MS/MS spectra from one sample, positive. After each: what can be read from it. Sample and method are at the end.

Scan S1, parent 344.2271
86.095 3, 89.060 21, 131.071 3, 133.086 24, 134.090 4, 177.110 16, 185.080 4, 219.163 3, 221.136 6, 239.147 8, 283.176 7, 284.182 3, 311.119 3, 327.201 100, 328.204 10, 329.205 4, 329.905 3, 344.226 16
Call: C14H30O8, seen as [M+NH4]+; assigned to heptaethylene glycol, OCCOCCOCCOCCOCCOCCOCCO. tR 2.3 min.
Candidates for C14H30O8 [M+NH4]+, with the chance of each: heptaethylene glycol, OCCOCCOCCOCCOCCOCCOCCO, p=94%; none of these, p=6%
Peak formulas, by exact mass: 89.060: C4H9O2+ (piece *CCOCCO); 133.086: C6H13O3+ (piece *CCOCCOCCO); 185.080: C9H13O4+; 239.147: C10H23O6+ (piece *OCCOCCOCCOCCOCCO); 283.176: C12H27O7+ (piece *OCCOCCOCCOCCOCCOCCO); 327.201: C14H31O8+ (NH3 lost); 344.226: precursor

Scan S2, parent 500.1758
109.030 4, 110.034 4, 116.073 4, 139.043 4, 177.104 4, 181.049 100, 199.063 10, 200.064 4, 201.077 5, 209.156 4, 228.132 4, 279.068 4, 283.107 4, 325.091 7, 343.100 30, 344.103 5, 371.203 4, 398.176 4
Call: C22H30NO12+; most likely C22H26O12 as [M+NH4]+. No structure assigned. tR 3.0 min.
Candidates for C22H26O12 [M+NH4]+, with the chance of each: 4-Hydroxy-2-methoxyphenol 1-O-(6-O-syringoyl)glucoside, COc1cc(O)ccc1OC1OC(COC(=O)c2cc(OC)c(O)c(OC)c2)C(O)C(O)C1O, p=23%; COc1cc(OC2OC(COC(=O)c3cc(OC)c(O)c(OC)c3)C(O)C(O)C2O)ccc1O, p=12%; none of these, p=65%
Peak formulas, by exact mass: 109.030: C6H5O2+; 181.049: C9H9O4+; 201.077: C9H13O5+; 325.091: C15H17O8+; 343.100: C15H19O9+

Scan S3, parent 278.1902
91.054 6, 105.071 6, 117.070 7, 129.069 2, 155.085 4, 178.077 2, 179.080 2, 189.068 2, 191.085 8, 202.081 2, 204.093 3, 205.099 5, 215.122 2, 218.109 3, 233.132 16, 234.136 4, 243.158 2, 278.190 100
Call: The ion is C20H24N+. Class: Dibenzocycloheptenes. tR 4.2 min.
Peak formulas, by exact mass: 91.054: C7H7+; 105.071: C8H9+; 117.070: C9H9+; 129.069: C10H9+; 155.085: C12H11+; 191.085: C15H11+ (C5H13N lost); 205.099: C16H13+ (C4H11N lost); 233.132: C18H17+ (C2H7N lost); 278.190: precursor

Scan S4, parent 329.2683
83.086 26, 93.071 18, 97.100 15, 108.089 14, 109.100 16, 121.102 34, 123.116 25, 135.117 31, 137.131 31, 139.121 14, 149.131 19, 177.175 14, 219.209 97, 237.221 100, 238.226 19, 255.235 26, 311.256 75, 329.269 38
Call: The ion is C19H37O4+. tR 6.9 min.
Peak formulas, by exact mass: 83.086: C6H11+; 93.071: C7H9+; 97.100: C7H13+; 121.102: C9H13+; 123.116: C9H15+; 135.117: C10H15+; 137.131: C10H17+; 149.131: C11H17+; 219.209: C16H27+; 237.221: C16H29O+ (C3H8O3 lost); 311.256: C19H35O3+ (H2O lost); 329.269: precursor

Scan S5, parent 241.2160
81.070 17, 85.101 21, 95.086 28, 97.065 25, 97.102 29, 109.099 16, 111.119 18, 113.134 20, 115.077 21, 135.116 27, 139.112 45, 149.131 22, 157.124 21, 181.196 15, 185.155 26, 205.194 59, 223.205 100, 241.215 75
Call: C15H29O2+; most likely C15H28O2 as [M+H]+. No structure assigned. tR 7.0 min.
Peak formulas, by exact mass: 81.070: C6H9+; 85.101: C6H13+; 95.086: C7H11+; 97.065: C6H9O+; 97.102: C7H13+; 139.112: C9H15O+; 181.196: C13H25+ (C2H4O2 lost); 185.155: C11H21O2+ (C4H8 lost); 205.194: C15H25+ (2 H2O lost); 223.205: C15H27O+ (H2O lost); 241.215: precursor

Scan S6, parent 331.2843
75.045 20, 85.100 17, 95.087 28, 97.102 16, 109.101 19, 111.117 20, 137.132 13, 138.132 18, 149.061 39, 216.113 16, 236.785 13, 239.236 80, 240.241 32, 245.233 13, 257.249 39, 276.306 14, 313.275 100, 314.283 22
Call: The ion is C19H39O4+. tR 7.3 min.
Peak formulas, by exact mass: 75.045: C3H7O2+; 85.100: C6H13+; 97.102: C7H13+; 109.101: C8H13+; 111.117: C8H15+; 137.132: C10H17+; 239.236: C16H31O+ (C3H8O3 lost); 257.249: C16H33O2+ (C3H6O2 lost); 313.275: C19H37O3+ (H2O lost)

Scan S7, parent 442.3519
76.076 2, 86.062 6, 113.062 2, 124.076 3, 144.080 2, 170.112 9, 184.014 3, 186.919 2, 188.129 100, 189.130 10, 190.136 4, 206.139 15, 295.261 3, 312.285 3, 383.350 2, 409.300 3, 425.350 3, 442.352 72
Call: C25H48NO5+; most likely C25H47NO5 as [M+H]+. No structure assigned. Class: Fatty Acyls. tR 7.4 min.
Peak formulas, by exact mass: 188.129: C9H18NO3+; 206.139: C9H20NO4+; 442.352: precursor

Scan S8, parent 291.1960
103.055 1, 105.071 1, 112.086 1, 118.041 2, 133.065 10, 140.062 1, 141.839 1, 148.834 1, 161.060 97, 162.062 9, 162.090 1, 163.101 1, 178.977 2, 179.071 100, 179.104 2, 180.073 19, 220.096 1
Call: C18H26O3, seen as [M+H]+; assigned to Octinoxate, CCCCC(CC)COC(=O)C=Cc1ccc(OC)cc1. tR 7.4 min.
Candidates for C18H26O3 [M+H]+, with the chance of each: Octinoxate, CCCCC(CC)COC(=O)C=Cc1ccc(OC)cc1, p=99%; none of these, p=1%
Peak formulas, by exact mass: 133.065: C9H9O+ (piece *C=Cc1ccc(OC)cc1); 161.060: C10H9O2+ (piece *C(=O)C=Cc1ccc(OC)cc1); 179.071: C10H11O3+ (piece *OC(=O)C=Cc1ccc(OC)cc1)

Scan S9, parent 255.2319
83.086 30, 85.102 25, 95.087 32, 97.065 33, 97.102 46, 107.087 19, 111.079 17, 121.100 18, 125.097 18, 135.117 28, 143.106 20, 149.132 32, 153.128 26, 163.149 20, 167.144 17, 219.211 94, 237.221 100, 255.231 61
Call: The ion is C16H31O2+. tR 7.4 min.
Peak formulas, by exact mass: 83.086: C6H11+; 85.102: C6H13+; 95.087: C7H11+; 97.065: C6H9O+; 97.102: C7H13+; 107.087: C8H11+; 111.079: C7H11O+; 121.100: C9H13+; 125.097: C8H13O+; 135.117: C10H15+; 143.106: C8H15O2+; 153.128: C10H17O+; 167.144: C11H19O+ (C5H12O lost); 219.211: C16H27+ (2 H2O lost); 237.221: C16H29O+ (H2O lost); 255.231: precursor

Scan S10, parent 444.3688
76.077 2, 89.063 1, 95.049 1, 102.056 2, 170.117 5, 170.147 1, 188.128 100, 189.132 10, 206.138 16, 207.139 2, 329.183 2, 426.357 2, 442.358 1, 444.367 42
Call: C25H50NO5+; most likely C25H49NO5 as [M+H]+. No structure assigned. Class: Fatty Acyls. tR 7.7 min.
Candidates for C25H49NO5 [M+H]+, with the chance of each: CCCCCCCCCCCCCCCC(=O)OCCCNC(=O)C(O)C(C)(C)CO (in silico), p=21%; CCCCCCCCCCCCCCCC(=O)OCC(C)(C)C(O)C(=O)NCCCO, p=6%; none of these, p=73%
Peak formulas, by exact mass: 170.117: C9H16NO2+; 188.128: C9H18NO3+; 206.138: C9H20NO4+; 444.367: precursor

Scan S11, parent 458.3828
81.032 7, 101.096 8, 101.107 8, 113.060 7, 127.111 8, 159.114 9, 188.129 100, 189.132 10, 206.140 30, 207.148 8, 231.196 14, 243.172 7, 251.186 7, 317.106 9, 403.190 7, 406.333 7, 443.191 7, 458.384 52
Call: Formula only (level 4): C26H51NO5, [M+H]+. tR 8.1 min.
Peak formulas, by exact mass: 101.096: C6H13O+; 113.060: C6H9O2+; 127.111: C8H15O+; 188.129: C9H18NO3+; 206.140: C9H20NO4+; 231.196: C13H27O3+; 243.172: C17H23O+; 251.186: C12H27O5+; 406.333: C25H44NO3+ (CH8O2 lost); 458.384: precursor

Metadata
Source: Homo sapiens
Instrument: maXis
Material: skin swab, Face
Treatment: common beauty products applied
Time: week 5.5
Clinical group: healthy
Method: C18 positive ESI, maXis Q-TOF
Title: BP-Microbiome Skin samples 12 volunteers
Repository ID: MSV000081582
